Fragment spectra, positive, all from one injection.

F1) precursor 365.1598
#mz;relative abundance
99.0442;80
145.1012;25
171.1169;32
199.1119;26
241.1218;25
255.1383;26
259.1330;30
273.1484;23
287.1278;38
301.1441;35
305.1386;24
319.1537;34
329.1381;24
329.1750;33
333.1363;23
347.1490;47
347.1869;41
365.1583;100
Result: C19H25O7+; most likely C19H24O7 as [M+H]+. No structure assigned. It comes off at 6.1 min.
Peaks: m/z 365.1583 C19H25O7+ (precursor) | m/z 347.1490 C19H23O6+ loss of H2O | m/z 329.1381 C19H21O5+ loss of 2 H2O | m/z 319.1537 C18H23O5+ loss of CH2O2 | m/z 305.1386 C17H21O5+ loss of C2H4O2 | m/z 301.1441 C18H21O4+ loss of CH2O2 + H2O | m/z 287.1278 C17H19O4+ loss of C2H6O3 | m/z 273.1484 C17H21O3+ loss of C2H4O4 | m/z 259.1330 C16H19O3+ | m/z 255.1383 C17H19O2+ | m/z 241.1218 C16H17O2+ | m/z 199.1119 C14H15O+ | m/z 171.1169 C13H15+ | m/z 145.1012 C11H13+ | m/z 99.0442 C5H7O2+

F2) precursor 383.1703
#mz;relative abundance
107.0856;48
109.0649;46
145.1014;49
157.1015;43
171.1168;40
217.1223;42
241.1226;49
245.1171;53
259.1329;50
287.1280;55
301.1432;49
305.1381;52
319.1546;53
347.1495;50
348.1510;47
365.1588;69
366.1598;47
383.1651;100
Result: No annotation. It comes off at 6.1 min.

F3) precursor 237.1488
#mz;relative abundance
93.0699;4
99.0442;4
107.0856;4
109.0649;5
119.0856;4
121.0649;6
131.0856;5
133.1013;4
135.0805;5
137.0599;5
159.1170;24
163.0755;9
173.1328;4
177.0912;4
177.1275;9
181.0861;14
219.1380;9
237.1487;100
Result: C14H21O3+; most likely C14H20O3 as [M+H]+. No structure assigned. It comes off at 6.1 min.
Peaks: m/z 237.1487 C14H21O3+ (precursor) | m/z 219.1380 C14H19O2+ loss of H2O | m/z 181.0861 C10H13O3+ loss of C4H8 | m/z 177.1275 C12H17O+ loss of C2H4O2 | m/z 177.0912 C11H13O2+ loss of C3H8O | m/z 173.1328 C13H17+ loss of CH2O2 + H2O | m/z 163.0755 C10H11O2+ loss of C4H10O | m/z 159.1170 C12H15+ loss of C2H6O3 | m/z 137.0599 C8H9O2+ | m/z 135.0805 C9H11O+ | m/z 133.1013 C10H13+ | m/z 131.0856 C10H11+ | m/z 121.0649 C8H9O+ | m/z 119.0856 C9H11+ | m/z 109.0649 C7H9O+ | m/z 107.0856 C8H11+ | m/z 99.0442 C5H7O2+ | m/z 93.0699 C7H9+

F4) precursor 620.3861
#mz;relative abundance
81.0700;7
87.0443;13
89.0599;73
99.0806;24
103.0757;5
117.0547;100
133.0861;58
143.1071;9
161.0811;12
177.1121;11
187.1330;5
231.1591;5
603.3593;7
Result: C27H58NO14+; most likely C27H54O14 as [M+NH4]+. No structure assigned. It comes off at 6.1 min.
Peaks: m/z 603.3593 C27H55O14+ loss of NH3 | m/z 231.1591 C12H23O4+ | m/z 187.1330 C10H19O3+ | m/z 177.1121 C8H17O4+ | m/z 161.0811 C7H13O4+ | m/z 143.1071 C8H15O2+ | m/z 133.0861 C6H13O3+ | m/z 117.0547 C5H9O3+ | m/z 103.0757 C5H11O2+ | m/z 99.0806 C6H11O+ | m/z 89.0599 C4H9O2+ | m/z 87.0443 C4H7O2+ | m/z 81.0700 C6H9+

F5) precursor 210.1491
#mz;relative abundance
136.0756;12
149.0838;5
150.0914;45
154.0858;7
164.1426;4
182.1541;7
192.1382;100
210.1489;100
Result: C12H20NO2+; most likely C12H19NO2 as [M+H]+. No structure assigned. It comes off at 6.2 min.
Peaks: m/z 210.1489 C12H20NO2+ (precursor) | m/z 192.1382 C12H18NO+ loss of H2O | m/z 182.1541 C11H20NO+ loss of CO | m/z 164.1426 C11H18N+ loss of CH2O2 | m/z 154.0858 C8H12NO2+ loss of C4H8 | m/z 150.0914 C9H12NO+ loss of C3H8O | m/z 136.0756 C8H10NO+ loss of C4H10O

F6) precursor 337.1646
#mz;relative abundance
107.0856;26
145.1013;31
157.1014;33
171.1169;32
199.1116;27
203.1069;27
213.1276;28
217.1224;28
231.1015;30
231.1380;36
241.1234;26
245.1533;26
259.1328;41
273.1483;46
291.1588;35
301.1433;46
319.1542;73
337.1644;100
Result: The ion is C18H25O6+. It comes off at 6.2 min.
Peaks: m/z 337.1644 C18H25O6+ (precursor) | m/z 319.1542 C18H23O5+ loss of H2O | m/z 301.1433 C18H21O4+ loss of 2 H2O | m/z 291.1588 C17H23O4+ loss of CH2O2 | m/z 273.1483 C17H21O3+ loss of CH2O2 + H2O | m/z 259.1328 C16H19O3+ loss of C2H6O3 | m/z 245.1533 C16H21O2+ loss of C2H4O4 | m/z 241.1234 C16H17O2+ loss of C2H8O4 | m/z 231.1380 C15H19O2+ | m/z 231.1015 C14H15O3+ | m/z 217.1224 C14H17O2+ | m/z 213.1276 C15H17O+ | m/z 203.1069 C13H15O2+ | m/z 199.1116 C14H15O+ | m/z 171.1169 C13H15+ | m/z 157.1014 C12H13+ | m/z 145.1013 C11H13+ | m/z 107.0856 C8H11+

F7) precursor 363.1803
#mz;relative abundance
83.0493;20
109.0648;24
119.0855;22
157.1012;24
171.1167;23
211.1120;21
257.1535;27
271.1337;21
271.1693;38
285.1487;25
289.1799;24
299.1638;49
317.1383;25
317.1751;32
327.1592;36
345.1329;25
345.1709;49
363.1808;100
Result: The ion is C20H27O6+. It comes off at 6.2 min.
Peaks: m/z 363.1808 C20H27O6+ (precursor) | m/z 345.1709 C20H25O5+ loss of H2O | m/z 327.1592 C20H23O4+ loss of 2 H2O | m/z 317.1751 C19H25O4+ loss of CH2O2 | m/z 317.1383 C18H21O5+ loss of C2H6O | m/z 299.1638 C19H23O3+ loss of CH2O2 + H2O | m/z 289.1799 C18H25O3+ loss of C2H2O3 | m/z 285.1487 C18H21O3+ loss of C2H6O3 | m/z 271.1693 C18H23O2+ loss of C2H4O4 | m/z 271.1337 C17H19O3+ loss of C3H8O3 | m/z 257.1535 C17H21O2+ | m/z 211.1120 C15H15O+ | m/z 171.1167 C13H15+ | m/z 157.1012 C12H13+ | m/z 119.0855 C9H11+ | m/z 109.0648 C7H9O+ | m/z 83.0493 C5H7O+

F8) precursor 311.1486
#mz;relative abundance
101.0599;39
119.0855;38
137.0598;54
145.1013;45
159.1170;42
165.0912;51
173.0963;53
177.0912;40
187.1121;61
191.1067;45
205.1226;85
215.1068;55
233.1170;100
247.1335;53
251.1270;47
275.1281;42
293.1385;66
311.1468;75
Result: Unassigned. It comes off at 6.2 min.

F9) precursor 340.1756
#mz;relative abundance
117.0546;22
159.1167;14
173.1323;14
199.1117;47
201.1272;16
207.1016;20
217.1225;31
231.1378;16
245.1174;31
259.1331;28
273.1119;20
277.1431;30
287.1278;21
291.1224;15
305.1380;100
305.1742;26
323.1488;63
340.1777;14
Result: The ion is C17H26NO6+. It comes off at 6.2 min.
Peaks: m/z 340.1777 C17H26NO6+ (precursor) | m/z 323.1488 C17H23O6+ loss of NH3 | m/z 305.1380 C17H21O5+ loss of H2O + NH3 | m/z 291.1224 C16H19O5+ loss of CH7NO | m/z 287.1278 C17H19O4+ loss of 2 H2O + NH3 | m/z 277.1431 C16H21O4+ loss of CH5NO2 | m/z 273.1119 C16H17O4+ loss of CH9NO2 | m/z 259.1331 C16H19O3+ loss of CH7NO3 | m/z 245.1174 C15H17O3+ loss of C2H9NO3 | m/z 231.1378 C15H19O2+ | m/z 217.1225 C14H17O2+ | m/z 207.1016 C12H15O3+ | m/z 201.1272 C14H17O+ | m/z 199.1117 C14H15O+ | m/z 173.1323 C13H17+ | m/z 159.1167 C12H15+ | m/z 117.0546 C5H9O3+

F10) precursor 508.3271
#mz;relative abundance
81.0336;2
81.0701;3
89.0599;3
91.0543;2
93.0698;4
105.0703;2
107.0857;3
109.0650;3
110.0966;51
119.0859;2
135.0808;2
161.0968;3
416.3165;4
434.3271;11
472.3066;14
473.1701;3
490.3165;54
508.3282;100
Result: The ion is C28H46NO7+. It comes off at 6.3 min.
Peaks: m/z 508.3282 C28H46NO7+ (precursor) | m/z 490.3165 C28H44NO6+ loss of H2O | m/z 472.3066 C28H42NO5+ loss of 2 H2O | m/z 434.3271 C26H44NO4+ loss of C2H2O3 | m/z 416.3165 C26H42NO3+ loss of C2H4O4 | m/z 161.0968 C11H13O+ | m/z 135.0808 C9H11O+ | m/z 119.0859 C9H11+ | m/z 110.0966 C7H12N+ | m/z 109.0650 C7H9O+ | m/z 107.0857 C8H11+ | m/z 105.0703 C8H9+ | m/z 93.0698 C7H9+ | m/z 91.0543 C7H7+ | m/z 81.0701 C6H9+ | m/z 81.0336 C5H5O+

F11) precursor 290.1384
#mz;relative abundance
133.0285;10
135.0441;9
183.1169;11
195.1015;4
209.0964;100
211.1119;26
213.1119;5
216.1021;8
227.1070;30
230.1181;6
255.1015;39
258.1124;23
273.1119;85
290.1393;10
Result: The ion is C16H20NO4+. It comes off at 6.3 min.
Peaks: m/z 290.1393 C16H20NO4+ (precursor) | m/z 273.1119 C16H17O4+ loss of NH3 | m/z 258.1124 C15H16NO3+ loss of CH4O | m/z 255.1015 C16H15O3+ loss of H2O + NH3 | m/z 230.1181 C14H16NO2+ loss of C2H4O2 | m/z 227.1070 C15H15O2+ loss of CH5NO2 | m/z 216.1021 C13H14NO2+ loss of C3H6O2 | m/z 213.1119 C11H17O4+ loss of C5H3N | m/z 211.1119 C15H15O+ loss of CH5NO3 | m/z 209.0964 C15H13O+ loss of CH7NO3 | m/z 195.1015 C11H15O3+ loss of C5H5NO | m/z 183.1169 C14H15+ | m/z 135.0441 C8H7O2+ | m/z 133.0285 C8H5O2+

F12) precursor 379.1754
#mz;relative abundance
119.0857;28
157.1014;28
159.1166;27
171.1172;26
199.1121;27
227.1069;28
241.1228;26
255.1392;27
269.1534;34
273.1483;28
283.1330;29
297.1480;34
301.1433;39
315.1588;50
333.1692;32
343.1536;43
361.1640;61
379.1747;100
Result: The ion is C20H27O7+. It comes off at 6.3 min.
Peaks: m/z 379.1747 C20H27O7+ (precursor) | m/z 361.1640 C20H25O6+ loss of H2O | m/z 343.1536 C20H23O5+ loss of 2 H2O | m/z 333.1692 C19H25O5+ loss of CH2O2 | m/z 315.1588 C19H23O4+ loss of CH2O2 + H2O | m/z 301.1433 C18H21O4+ loss of C2H6O3 | m/z 297.1480 C19H21O3+ loss of CH6O4 | m/z 283.1330 C18H19O3+ loss of C2H8O4 | m/z 273.1483 C17H21O3+ | m/z 269.1534 C18H21O2+ | m/z 255.1392 C17H19O2+ | m/z 241.1228 C16H17O2+ | m/z 227.1069 C15H15O2+ | m/z 199.1121 C14H15O+ | m/z 171.1172 C13H15+ | m/z 159.1166 C12H15+ | m/z 157.1014 C12H13+ | m/z 119.0857 C9H11+

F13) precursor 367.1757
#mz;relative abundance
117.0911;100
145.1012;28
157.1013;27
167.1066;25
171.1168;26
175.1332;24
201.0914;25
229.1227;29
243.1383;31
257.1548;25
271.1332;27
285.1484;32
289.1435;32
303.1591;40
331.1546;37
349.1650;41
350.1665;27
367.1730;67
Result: No confident match or formula. It comes off at 6.3 min.

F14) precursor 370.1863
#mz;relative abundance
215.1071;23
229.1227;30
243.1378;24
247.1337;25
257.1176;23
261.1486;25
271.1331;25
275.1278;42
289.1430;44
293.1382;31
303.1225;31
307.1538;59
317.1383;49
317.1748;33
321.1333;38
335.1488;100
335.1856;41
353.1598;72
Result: C18H28NO7+; most likely C18H24O7 as [M+NH4]+. No structure assigned. It comes off at 6.3 min.
Peaks: m/z 353.1598 C18H25O7+ loss of NH3 | m/z 335.1488 C18H23O6+ loss of H2O + NH3 | m/z 321.1333 C17H21O6+ loss of CH7NO | m/z 317.1383 C18H21O5+ loss of 2 H2O + NH3 | m/z 307.1538 C17H23O5+ loss of CH5NO2 | m/z 303.1225 C17H19O5+ loss of CH9NO2 | m/z 293.1382 C16H21O5+ loss of C2H7NO2 | m/z 289.1430 C17H21O4+ loss of CH7NO3 | m/z 275.1278 C16H19O4+ loss of C2H9NO3 | m/z 271.1331 C17H19O3+ loss of CH9NO4 | m/z 261.1486 C16H21O3+ | m/z 257.1176 C16H17O3+ | m/z 247.1337 C15H19O3+ | m/z 243.1378 C16H19O2+ | m/z 229.1227 C15H17O2+

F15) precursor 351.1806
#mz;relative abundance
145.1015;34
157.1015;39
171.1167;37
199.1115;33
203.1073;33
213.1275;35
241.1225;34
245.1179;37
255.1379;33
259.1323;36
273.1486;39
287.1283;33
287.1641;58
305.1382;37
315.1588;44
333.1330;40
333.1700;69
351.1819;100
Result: The ion is C19H27O6+. It comes off at 6.4 min.
Peaks: m/z 351.1819 C19H27O6+ (precursor) | m/z 333.1700 C19H25O5+ loss of H2O | m/z 315.1588 C19H23O4+ loss of 2 H2O | m/z 305.1382 C17H21O5+ loss of C2H6O | m/z 287.1641 C18H23O3+ loss of CH2O2 + H2O | m/z 287.1283 C17H19O4+ loss of C2H8O2 | m/z 273.1486 C17H21O3+ loss of C2H6O3 | m/z 259.1323 C16H19O3+ loss of C3H8O3 | m/z 255.1379 C17H19O2+ loss of C2H8O4 | m/z 245.1179 C15H17O3+ | m/z 241.1225 C16H17O2+ | m/z 213.1275 C15H17O+ | m/z 203.1073 C13H15O2+ | m/z 199.1115 C14H15O+ | m/z 171.1167 C13H15+ | m/z 157.1015 C12H13+ | m/z 145.1015 C11H13+

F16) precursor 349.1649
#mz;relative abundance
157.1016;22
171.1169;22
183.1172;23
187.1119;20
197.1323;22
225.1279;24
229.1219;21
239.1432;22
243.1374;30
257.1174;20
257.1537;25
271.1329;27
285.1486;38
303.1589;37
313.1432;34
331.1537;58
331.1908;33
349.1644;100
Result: The ion is C19H25O6+. It comes off at 6.4 min.
Peaks: m/z 349.1644 C19H25O6+ (precursor) | m/z 331.1537 C19H23O5+ loss of H2O | m/z 313.1432 C19H21O4+ loss of 2 H2O | m/z 303.1589 C18H23O4+ loss of CH2O2 | m/z 285.1486 C18H21O3+ loss of CH2O2 + H2O | m/z 271.1329 C17H19O3+ loss of C2H6O3 | m/z 257.1537 C17H21O2+ loss of C2H4O4 | m/z 257.1174 C16H17O3+ loss of C3H8O3 | m/z 243.1374 C16H19O2+ | m/z 239.1432 C17H19O+ | m/z 229.1219 C15H17O2+ | m/z 225.1279 C16H17O+ | m/z 197.1323 C15H17+ | m/z 187.1119 C13H15O+ | m/z 183.1172 C14H15+ | m/z 171.1169 C13H15+ | m/z 157.1016 C12H13+

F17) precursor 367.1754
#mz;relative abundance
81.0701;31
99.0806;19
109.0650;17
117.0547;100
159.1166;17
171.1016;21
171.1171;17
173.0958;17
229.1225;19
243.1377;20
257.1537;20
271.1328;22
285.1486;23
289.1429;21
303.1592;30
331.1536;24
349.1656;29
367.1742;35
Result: The ion is C19H27O7+. It comes off at 6.4 min.
Peaks: m/z 367.1742 C19H27O7+ (precursor) | m/z 349.1656 C19H25O6+ loss of H2O | m/z 331.1536 C19H23O5+ loss of 2 H2O | m/z 303.1592 C18H23O4+ loss of CH2O2 + H2O | m/z 289.1429 C17H21O4+ loss of C2H6O3 | m/z 285.1486 C18H21O3+ loss of CH6O4 | m/z 271.1328 C17H19O3+ loss of C2H8O4 | m/z 257.1537 C17H21O2+ | m/z 243.1377 C16H19O2+ | m/z 229.1225 C15H17O2+ | m/z 173.0958 C12H13O+ | m/z 171.1171 C13H15+ | m/z 171.1016 C9H15O3+ | m/z 159.1166 C12H15+ | m/z 117.0547 C5H9O3+ | m/z 109.0650 C7H9O+ | m/z 99.0806 C6H11O+ | m/z 81.0701 C6H9+

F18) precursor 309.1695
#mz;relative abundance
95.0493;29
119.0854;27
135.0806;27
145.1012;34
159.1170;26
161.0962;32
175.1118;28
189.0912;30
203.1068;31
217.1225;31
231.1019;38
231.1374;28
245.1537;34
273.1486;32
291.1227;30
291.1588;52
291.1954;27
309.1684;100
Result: Ion formula probably C17H25O5+. It comes off at 6.4 min.
Peaks: m/z 309.1684 C17H25O5+ (precursor) | m/z 291.1588 C17H23O4+ loss of H2O | m/z 273.1486 C17H21O3+ loss of 2 H2O | m/z 245.1537 C16H21O2+ loss of CH2O2 + H2O | m/z 231.1374 C15H19O2+ loss of C2H6O3 | m/z 231.1019 C14H15O3+ loss of C3H10O2 | m/z 217.1225 C14H17O2+ loss of C3H8O3 | m/z 203.1068 C13H15O2+ | m/z 189.0912 C12H13O2+ | m/z 175.1118 C12H15O+ | m/z 161.0962 C11H13O+ | m/z 159.1170 C12H15+ | m/z 145.1012 C11H13+ | m/z 135.0806 C9H11O+ | m/z 119.0854 C9H11+ | m/z 95.0493 C6H7O+

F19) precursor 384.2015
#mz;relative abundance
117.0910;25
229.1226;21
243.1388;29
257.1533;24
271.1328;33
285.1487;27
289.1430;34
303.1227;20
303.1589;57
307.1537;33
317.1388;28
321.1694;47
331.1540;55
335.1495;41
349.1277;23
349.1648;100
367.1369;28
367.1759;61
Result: C19H30NO7+; most likely C19H26O7 as [M+NH4]+. No structure assigned. It comes off at 6.5 min.
Peaks: m/z 367.1759 C19H27O7+ loss of NH3 | m/z 349.1648 C19H25O6+ loss of H2O + NH3 | m/z 335.1495 C18H23O6+ loss of CH7NO | m/z 331.1540 C19H23O5+ loss of 2 H2O + NH3 | m/z 321.1694 C18H25O5+ loss of CH5NO2 | m/z 317.1388 C18H21O5+ loss of CH9NO2 | m/z 307.1537 C17H23O5+ loss of C2H7NO2 | m/z 303.1589 C18H23O4+ loss of CH7NO3 | m/z 303.1227 C17H19O5+ loss of C2H11NO2 | m/z 289.1430 C17H21O4+ loss of C2H9NO3 | m/z 285.1487 C18H21O3+ loss of CH9NO4 | m/z 271.1328 C17H19O3+ | m/z 257.1533 C17H21O2+ | m/z 243.1388 C16H19O2+ | m/z 117.0910 C6H13O2+

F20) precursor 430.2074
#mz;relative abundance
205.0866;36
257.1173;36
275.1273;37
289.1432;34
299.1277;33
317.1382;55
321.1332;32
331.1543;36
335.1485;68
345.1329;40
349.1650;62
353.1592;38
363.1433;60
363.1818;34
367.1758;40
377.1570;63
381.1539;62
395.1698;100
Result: The ion is C20H32NO9+. It comes off at 6.5 min.
Peaks: m/z 395.1698 C20H27O8+ loss of H2O + NH3 | m/z 381.1539 C19H25O8+ loss of CH7NO | m/z 367.1758 C19H27O7+ loss of CH5NO2 | m/z 363.1433 C19H23O7+ loss of CH9NO2 | m/z 353.1592 C18H25O7+ loss of C2H7NO2 | m/z 349.1650 C19H25O6+ loss of CH7NO3 | m/z 345.1329 C19H21O6+ loss of CH11NO3 | m/z 335.1485 C18H23O6+ loss of C2H9NO3 | m/z 331.1543 C19H23O5+ loss of CH9NO4 | m/z 321.1332 C17H21O6+ | m/z 317.1382 C18H21O5+ | m/z 299.1277 C18H19O4+ | m/z 289.1432 C17H21O4+ | m/z 205.0866 C12H13O3+

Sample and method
Species named by the depositors: Coral reef
Sample: material: seawater exudate (dissolved organic matter); setting: coral reef, Mo'orea (mesocosm incubation)
Study: IIN - Coral Reef Metabolites Moorea
Keywords: GNPS, iin, coral reef, Moorea
